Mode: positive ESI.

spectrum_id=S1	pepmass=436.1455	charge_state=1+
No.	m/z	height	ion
1	122.058	243
2	133.046	187
3	134.058	197	C8H8NO+
4	136.037	319
5	138.053	229	C7H8NO2+
6	139.055	203	C11H7+
7	150.055	1000	C8H8NO2+
8	151.039	229	C8H7O3+
9	160.039	440	C9H6NO2+
10	174.056	209	C10H8NO2+
11	178.048	991
12	179.034	707	C9H7O4+
13	182.046	539	C8H8NO4+
14	192.069	290
15	196.058	623
16	197.053	313
17	197.060	196
18	214.069	181	C9H12NO5+
19	220.059	209	C11H10NO4+
20	238.070	974	C11H12NO5+
21	239.074	264
22	274.086	196
23	280.083	211
24	298.086	230
25	316.100	399
26	358.113	204	C15H20NO9+
27	376.126	230	C15H22NO10+
28	418.132	197	C17H24NO11+
Annotation: C17H26NO12+; most likely C17H25NO12 as [M+H]+. No structure assigned. Estimated probability 0.93. Retention 76 s.
Structure candidates for C17H25NO12 [M+H]+, most likely first: CC(=O)NC1C(O)CC(O)(C(=O)O)OC1C(OC(C)=O)C(COC(C)=O)OC(C)=O 0.46; CC(=O)NC1C(OC(C)=O)CC(O)(C(=O)O)OC1C(OC(C)=O)C(O)COC(C)=O 0.22; CC(=O)NC1C(OC(C)=O)CC(O)(C(=O)O)OC1C(O)C(COC(C)=O)OC(C)=O 0.06; something else 0.26

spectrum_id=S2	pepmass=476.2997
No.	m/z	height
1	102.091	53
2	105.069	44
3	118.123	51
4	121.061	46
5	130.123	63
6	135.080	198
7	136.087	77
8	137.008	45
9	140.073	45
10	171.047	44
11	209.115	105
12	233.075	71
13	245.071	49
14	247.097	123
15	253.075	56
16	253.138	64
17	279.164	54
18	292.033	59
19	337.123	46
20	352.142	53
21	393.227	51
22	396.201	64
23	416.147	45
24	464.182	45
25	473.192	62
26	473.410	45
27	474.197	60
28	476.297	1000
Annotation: Not annotated. Retention 99 s.

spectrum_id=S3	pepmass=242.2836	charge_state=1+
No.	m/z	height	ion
1	95.085	84
2	100.113	244	C6H14N+
3	101.114	57
4	105.068	53
5	107.086	133
6	109.102	67
7	111.079	69
8	121.101	82
9	124.110	60
10	125.095	79
11	130.156	75
12	131.083	77
13	137.133	60
14	138.128	67
15	142.159	1000	C9H20N+
16	143.162	102
17	145.101	71
18	147.117	55
19	163.146	238
20	173.130	128
21	180.174	352
22	181.158	163
23	184.205	237	C12H26N+
24	186.223	431	C12H28N+
25	208.172	66
26	226.181	125
27	226.213	61
28	242.284	906	C16H36N+ precursor
Annotation: Ion formula C16H36N+; adduct and structure open. Class: Organonitrogen compounds. Estimated probability 0.99. Retention 111 s.

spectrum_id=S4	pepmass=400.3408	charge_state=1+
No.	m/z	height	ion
1	116.071	68	C5H10NO2+
2	135.082	68	C9H11O+
3	136.130	40
4	147.077	49
5	158.109	45
6	161.828	45
7	172.133	1000	C9H18NO2+
8	173.136	83
9	213.052	175
10	215.060	44
11	215.144	48	C15H19O+
12	228.200	62
13	229.197	40
14	248.172	54
15	262.151	56
16	284.257	654	C17H34NO2+
17	285.263	211
18	286.254	59	C20H32N+
19	287.154	59
20	357.203	77
21	358.204	50
22	359.222	61
23	379.314	296
24	379.386	54
25	380.315	685
26	381.312	200
27	398.211	56
28	400.342	221	C23H46NO4+ precursor
Annotation: Ion formula C23H46NO4+; adduct and structure open. Estimated probability 0.93. Retention 134 s.

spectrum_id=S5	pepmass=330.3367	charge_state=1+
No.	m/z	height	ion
1	88.073	5
2	102.090	18
3	106.086	70
4	107.087	5
5	119.049	6
6	119.085	5
7	133.103	6
8	147.077	8
9	171.078	5
10	171.119	7
11	179.109	5
12	181.103	5
13	191.144	7
14	268.298	17	C18H38N+
15	269.306	9
16	275.127	5
17	285.186	7
18	286.309	29	C18H40NO+
19	287.198	5
20	295.227	6
21	312.325	152	C20H42NO+
22	313.330	27
23	314.335	7
24	328.226	6
25	330.336	1000	C20H44NO2+ precursor
Annotation: Ion formula C20H44NO2+; adduct and structure open. Class: Fatty Acyls. Estimated probability 1.00. Retention 136 s.

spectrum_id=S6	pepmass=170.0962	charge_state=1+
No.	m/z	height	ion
1	63.982	31
2	77.917	35
3	92.050	157	C6H6N+
4	93.057	504
5	93.976	36
6	94.061	33
7	95.059	28
8	101.061	33
9	102.047	30
10	109.032	35
11	115.049	27
12	115.155	42
13	117.075	28
14	126.045	37
15	128.061	150
16	129.069	30	C10H9+
17	139.057	32
18	142.066	61	C10H8N+
19	146.057	29
20	151.053	27
21	152.061	328
22	153.069	224	C12H9+
23	154.066	84
24	155.074	30
25	155.092	32
26	168.081	117
27	170.096	1000	C12H12N+ precursor
Annotation: Ion formula C12H12N+; adduct and structure open. Estimated probability 1.00. Retention 136 s.

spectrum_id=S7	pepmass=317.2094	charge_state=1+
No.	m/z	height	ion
1	105.069	164	C8H9+
2	119.085	175	C9H11+
3	133.099	96
4	143.085	118	C11H11+
5	147.081	102	C10H11O+
6	147.116	144	C11H15+
7	157.101	121	C12H13+
8	159.081	100	C11H11O+
9	159.118	175	C12H15+
10	171.114	155
11	175.075	185	C11H11O2+
12	185.134	139	C14H17+
13	187.111	251	C13H15O+
14	188.114	115
15	197.131	123	C15H17+
16	199.114	154	C14H15O+
17	209.132	173
18	213.128	179	C15H17O+
19	215.143	154	C15H19O+
20	217.122	228	C14H17O2+
21	229.160	149	C16H21O+
22	257.189	113	C18H25O+
23	271.204	135	C19H27O+
24	299.199	498	C20H27O2+
25	301.218	167
26	315.191	224
27	315.232	168
28	317.210	1000	C20H29O3+ precursor
Annotation: Ion formula C20H29O3+; adduct and structure open. Estimated probability 0.97. Retention 143 s.

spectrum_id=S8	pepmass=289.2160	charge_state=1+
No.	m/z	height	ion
1	107.086	549	C8H11+
2	109.099	554	C8H13+
3	119.085	509	C9H11+
4	121.102	622	C9H13+
5	131.083	545
6	135.081	637	C9H11O+
7	137.096	556	C9H13O+
8	143.084	502	C11H11+
9	145.100	886	C11H13+
10	147.083	547
11	147.117	635	C11H15+
12	149.132	530	C11H17+
13	157.101	755	C12H13+
14	158.107	448
15	159.117	687	C12H15+
16	171.116	461	C13H15+
17	175.111	860	C12H15O+
18	177.127	558	C12H17O+
19	185.132	446	C14H17+
20	187.148	494	C14H19+
21	201.162	623	C15H21+
22	243.174	575	C17H23O+
23	259.205	640	C18H27O+
24	260.205	453
25	271.206	797	C19H27O+
26	287.197	607
27	287.235	718
28	289.214	1000	C19H29O2+ precursor
Annotation: Ion formula C19H29O2+; adduct and structure open. Estimated probability 0.99. Retention 145 s.

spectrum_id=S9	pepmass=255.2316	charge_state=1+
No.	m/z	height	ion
1	91.054	255	C7H7+
2	93.070	343	C7H9+
3	95.086	388	C7H11+
4	97.065	313	C6H9O+
5	97.103	286	C7H13+
6	102.091	147
7	105.069	192	C8H9+
8	107.086	607	C8H11+
9	109.101	398	C8H13+
10	111.080	350	C7H11O+
11	111.117	264	C8H15+
12	115.075	203	C6H11O2+
13	119.085	200	C9H11+
14	121.101	734	C9H13+
15	123.116	343	C9H15+
16	125.095	378	C8H13O+
17	131.085	151
18	135.117	1000	C10H15+
19	136.121	181
20	139.112	210	C9H15O+
21	139.147	156	C10H19+
22	143.084	158
23	149.132	882
24	151.148	147	C11H19+
25	153.125	213
26	163.148	272
27	177.164	279	C13H21+
28	219.213	483	C16H27+
Annotation: Ion formula C16H31O2+; adduct and structure open. Class: Fatty Acyls. Estimated probability 1.00. Retention 146 s.

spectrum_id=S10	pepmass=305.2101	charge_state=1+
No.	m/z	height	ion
1	105.070	688	C8H9+
2	107.084	424	C8H11+
3	109.101	398	C8H13+
4	119.086	558	C9H11+
5	121.101	387	C9H13+
6	131.083	388
7	133.100	786	C10H13+
8	135.117	516	C10H15+
9	143.084	421	C11H11+
10	145.101	528	C11H13+
11	147.116	685	C11H15+
12	149.059	373	C9H9O2+
13	149.131	460	C11H17+
14	151.075	561	C9H11O2+
15	159.116	568	C12H15+
16	161.131	289	C12H17+
17	173.132	708	C13H17+
18	177.127	298	C12H17O+
19	201.164	618	C15H21+
20	217.159	296	C15H21O+
21	243.213	364	C18H27+
22	245.189	344	C17H25O+
23	269.227	373
24	285.220	330
25	287.201	436	C19H27O2+
26	289.212	364
27	303.193	312
28	305.210	1000	C19H29O3+ precursor
Annotation: Ion formula C19H29O3+; adduct and structure open. Estimated probability 1.00. Retention 147 s.

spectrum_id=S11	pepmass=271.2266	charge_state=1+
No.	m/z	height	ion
1	91.056	344	C7H7+
2	93.071	348	C7H9+
3	95.085	974	C7H11+
4	97.063	262
5	105.071	299	C8H9+
6	107.085	289	C8H11+
7	109.101	1000	C8H13+
8	111.117	269	C8H15+
9	119.085	460	C9H11+
10	121.099	336	C9H13+
11	123.118	586	C9H15+
12	129.070	297
13	133.101	489	C10H13+
14	135.115	825	C10H15+
15	137.133	423	C10H17+
16	143.084	333
17	147.118	503	C11H15+
18	149.132	437	C11H17+
19	159.113	249
20	161.132	260
21	183.116	281
22	187.150	282	C14H19+
23	189.163	234	C14H21+
24	197.093	244
25	201.163	352	C15H21+
26	207.209	389	C15H27+
27	217.192	377
28	225.072	273
Annotation: Tentative composition C16H31O3+. Estimated probability 0.74. Retention 148 s.

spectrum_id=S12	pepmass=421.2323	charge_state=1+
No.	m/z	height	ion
1	55.962	15
2	77.977	16
3	101.070	20
4	120.964	41
5	133.101	29	C10H13+
6	141.088	47	C6H14NaO2+
7	142.091	20
8	146.981	569	C2H5NaO4P+
9	149.025	36
10	161.132	23
11	165.127	16
12	203.045	106
13	221.054	321
14	222.057	21
15	241.175	22
16	247.066	20
17	277.115	20
18	303.210	23
19	311.170	19
20	319.225	16
21	321.143	649	C12H27NaO6P+
22	322.146	157
23	323.147	21
24	377.215	18
25	403.223	17
26	419.244	38
27	419.277	39
28	421.232	1000	C18H39NaO7P+ precursor
Annotation: C18H39NaO7P+; most likely C18H39O7P as [M+Na]+. No structure assigned. Class: Organic phosphoric acids and derivatives. Estimated probability 0.96. Retention 151 s.
Structure candidates for C18H39O7P [M+Na]+, most likely first: Tri(butoxyethyl)phosphate, CCCCOCCOP(=O)(OCCOCCCC)OCCOCCCC 0.17; something else 0.83

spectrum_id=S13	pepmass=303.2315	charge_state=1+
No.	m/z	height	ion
1	107.085	158	C8H11+
2	119.085	219	C9H11+
3	131.086	259	C10H11+
4	133.101	220	C10H13+
5	135.117	159	C10H15+
6	143.085	198	C11H11+
7	145.101	331	C11H13+
8	147.116	269	C11H15+
9	157.101	245	C12H13+
10	159.116	489	C12H15+
11	161.096	232	C11H13O+
12	171.116	283	C13H15+
13	173.133	236	C13H17+
14	175.147	264	C13H19+
15	185.131	172	C14H17+
16	187.148	154	C14H19+
17	199.147	370	C15H19+
18	201.162	171	C15H21+
19	203.143	158	C14H19O+
20	213.162	281	C16H21+
21	215.178	227	C16H23+
22	217.158	183	C15H21O+
23	227.178	148	C17H23+
24	229.159	192	C16H21O+
25	267.212	182	C20H27+
26	285.220	922	C20H29O+
27	286.225	209
28	303.231	1000	C20H31O2+ precursor
Annotation: Ion formula C20H31O2+; adduct and structure open. Estimated probability 1.00. Retention 153 s.

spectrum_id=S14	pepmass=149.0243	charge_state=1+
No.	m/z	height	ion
1	44.947	20
2	93.034	152	C6H5O+
3	94.039	39
4	105.030	32
5	111.042	28
6	117.066	29
7	121.028	427	C7H5O2+
8	122.030	95
9	132.051	36
10	133.026	41
11	133.961	43
12	149.023	1000	C8H5O3+ precursor
Annotation: Ion formula C8H5O3+; adduct and structure open. May be an in-source fragment. Estimated probability 0.93. Retention 155 s.

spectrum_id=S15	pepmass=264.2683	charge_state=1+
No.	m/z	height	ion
1	93.069	270	C7H9+
2	95.085	359	C7H11+
3	96.081	456	C6H10N+
4	105.071	161	C8H9+
5	107.085	703	C8H11+
6	109.101	209	C8H13+
7	110.096	625	C7H12N+
8	119.085	138	C9H11+
9	121.102	295	C9H13+
10	122.097	323	C8H12N+
11	123.107	198
12	124.112	480	C8H14N+
13	135.117	136	C10H15+
14	137.096	132
15	138.128	708	C9H16N+
16	152.143	920	C10H18N+
17	153.143	251
18	155.084	139
19	166.159	1000	C11H20N+
20	167.161	195
21	169.101	210
22	180.174	575	C12H22N+
23	194.191	609	C13H24N+
24	208.205	383	C14H26N+
25	209.206	130
26	222.218	337
27	250.158	193
28	264.266	678	C18H34N+ precursor
Annotation: C18H34N+; most likely C18H33N as [M+H]+. No structure assigned. Estimated probability 0.96. Retention 169 s.
Structure candidates for C18H33N [M+H]+, most likely first: octadec-10-enenitrile, CCCCCCCC=CCCCCCCCCC#N 0.25; something else 0.75

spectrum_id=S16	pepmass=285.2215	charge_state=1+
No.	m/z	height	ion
1	107.085	21	C8H11+
2	119.085	25	C9H11+
3	131.085	21	C10H11+
4	133.101	28	C10H13+
5	134.096	30
6	135.100	29
7	143.085	24	C11H11+
8	145.101	45	C11H13+
9	157.100	27	C12H13+
10	159.080	64	C11H11O+
11	159.116	32	C12H15+
12	161.095	20	C11H13O+
13	163.112	29	C11H15O+
14	171.116	24	C13H15+
15	173.096	37	C12H13O+
16	173.131	29	C13H17+
17	183.116	29	C14H15+
18	185.132	21	C14H17+
19	187.110	29	C13H15O+
20	199.147	20	C15H19+
21	201.127	106	C14H17O+
22	203.142	24	C14H19O+
23	215.142	32	C15H19O+
24	229.158	26	C16H21O+
25	242.166	23
26	243.173	24	C17H23O+
27	283.222	52
28	285.222	1000	C20H29O+ precursor
Annotation: Ion formula C20H29O+; adduct and structure open. Estimated probability 1.00. Retention 172 s.

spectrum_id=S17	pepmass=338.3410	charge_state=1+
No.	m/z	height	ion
1	95.085	480	C7H11+
2	97.066	335	C6H9O+
3	97.102	286	C7H13+
4	100.079	343
5	107.086	516	C8H11+
6	109.102	783	C8H13+
7	111.079	741	C7H11O+
8	111.115	406
9	114.090	671	C6H12NO+
10	121.060	242
11	121.101	425	C9H13+
12	122.103	271
13	125.093	419
14	135.116	423	C10H15+
15	137.130	322
16	139.112	509	C9H15O+
17	149.133	905	C11H17+
18	151.114	229	C10H15O+
19	153.125	598
20	163.148	242	C12H19+
21	167.144	286	C11H19O+
22	181.158	278	C12H21O+
23	296.328	501	C20H42N+
24	303.237	316
25	303.306	505	C22H39+
26	321.317	276	C22H41O+
27	336.256	303
28	338.339	1000	C22H44NO+ precursor
Annotation: Ion formula C22H44NO+; adduct and structure open. Estimated probability 0.96. Retention 174 s.

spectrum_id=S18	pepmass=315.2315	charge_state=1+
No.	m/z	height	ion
1	95.085	177	C7H11+
2	105.070	369	C8H9+
3	109.100	390	C8H13+
4	119.084	282
5	121.100	259	C9H13+
6	123.117	211	C9H15+
7	135.118	331	C10H15+
8	137.133	171	C10H17+
9	149.092	162
10	149.131	203	C11H17+
11	157.100	156	C12H13+
12	163.148	177	C12H19+
13	173.132	157	C13H17+
14	175.146	172	C13H19+
15	177.163	200	C13H21+
16	189.162	284	C14H21+
17	193.123	324	C12H17O2+
18	203.176	167
19	229.194	161	C17H25+
20	243.209	335	C18H27+
21	245.225	452	C18H29+
22	258.214	149
23	271.208	203	C19H27O+
24	271.242	203	C20H31+
25	297.220	478	C21H29O+
26	299.200	182	C20H27O2+
27	299.234	202
28	315.231	1000	C21H31O2+ precursor
Annotation: Ion formula C21H31O2+; adduct and structure open. Estimated probability 0.93. Retention 177 s.

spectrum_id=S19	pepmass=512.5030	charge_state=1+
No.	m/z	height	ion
1	95.085	29
2	212.234	26
3	228.230	124	C14H30NO+
4	229.233	26
5	230.241	25
6	255.230	51	C16H31O2+
7	256.116	21
8	256.263	1000	C16H34NO+
9	257.266	159
10	258.279	27
11	272.254	31
12	274.274	106	C16H36NO2+
13	283.262	913	C18H35O2+
14	284.266	198
15	285.272	21
16	300.976	22
17	311.294	64	C20H39O2+
18	312.296	26
19	331.164	21
20	339.289	26
21	399.319	21
22	464.161	29
23	467.311	22
24	469.333	32
25	510.319	26
26	510.554	22
27	512.502	897	C32H66NO3+ precursor
Annotation: Ion formula C32H66NO3+; adduct and structure open. Estimated probability 0.99. Retention 188 s.

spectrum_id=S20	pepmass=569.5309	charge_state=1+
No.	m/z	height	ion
1	97.047	34
2	99.062	68
3	103.055	23	C8H7+
4	109.101	33	C8H13+
5	111.063	25
6	113.078	39
7	117.037	51
8	129.072	24
9	131.087	46	C10H11+
10	132.087	25
11	145.102	34	C11H13+
12	147.085	24
13	275.238	32	C19H31O+
14	285.222	44	C20H29O+
15	287.237	171	C20H31O+
16	288.240	24
17	289.250	58	C20H33O+
18	295.280	39
19	299.239	28	C21H31O+
20	313.291	33	C23H37+
21	317.250	124	C21H33O2+
22	318.258	35
23	331.302	35	C23H39O+
24	332.303	32
25	551.522	80	C39H67O+
26	552.524	51
27	553.520	23
28	569.531	1000	C39H69O2+ precursor
Annotation: C39H69O2+ fits the precursor and fragments; [M+H]+ of C39H68O2. Structure not assigned. Retention 190 s.

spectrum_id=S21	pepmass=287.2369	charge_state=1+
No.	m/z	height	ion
1	105.070	102	C8H9+
2	107.085	167	C8H11+
3	109.100	144	C8H13+
4	119.085	117	C9H11+
5	121.101	117	C9H13+
6	123.115	113	C9H15+
7	131.086	110	C10H11+
8	133.101	124	C10H13+
9	135.080	332	C9H11O+
10	135.117	97	C10H15+
11	143.087	144	C11H11+
12	145.100	138	C11H13+
13	147.115	152	C11H15+
14	149.132	125	C11H17+
15	157.101	114	C12H13+
16	159.116	154	C12H15+
17	161.131	188	C12H17+
18	163.148	112	C12H19+
19	173.133	159	C13H17+
20	175.146	118
21	185.134	103	C14H17+
22	187.148	110	C14H19+
23	189.163	112	C14H21+
24	199.148	99	C15H19+
25	213.163	149	C16H21+
26	229.193	99	C17H25+
27	269.225	232	C20H29+
28	287.236	1000	C20H31O+ precursor
Annotation: Ion formula C20H31O+; adduct and structure open. Estimated probability 1.00. Retention 195 s.

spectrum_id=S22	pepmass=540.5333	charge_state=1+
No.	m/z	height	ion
1	101.069	53
2	102.092	66	C5H12NO+
3	113.045	38
4	118.088	38	C5H12NO2+
5	129.060	35
6	149.155	40
7	201.030	38
8	212.145	38
9	229.146	35
10	256.262	715	C16H34NO+
11	257.264	110
12	274.268	57
13	277.264	37
14	279.287	35
15	283.261	363	C18H35O2+
16	284.293	515	C18H38NO+
17	285.294	99
18	286.304	68
19	311.294	717	C20H39O2+
20	312.300	90
21	313.298	76
22	314.145	37
23	374.243	40
24	375.797	44
25	491.497	35
26	497.267	48
27	498.367	38
28	540.532	1000	C34H70NO3+ precursor
Annotation: Ion formula C34H70NO3+; adduct and structure open. Estimated probability 0.99. Retention 407 s.

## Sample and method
Source: Homo sapiens
Acquired on: maXis
Study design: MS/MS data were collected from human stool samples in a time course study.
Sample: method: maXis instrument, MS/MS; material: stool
Dataset: Human Stool Study from Human Stool
Keywords: Human, Time Course, Stool
Repository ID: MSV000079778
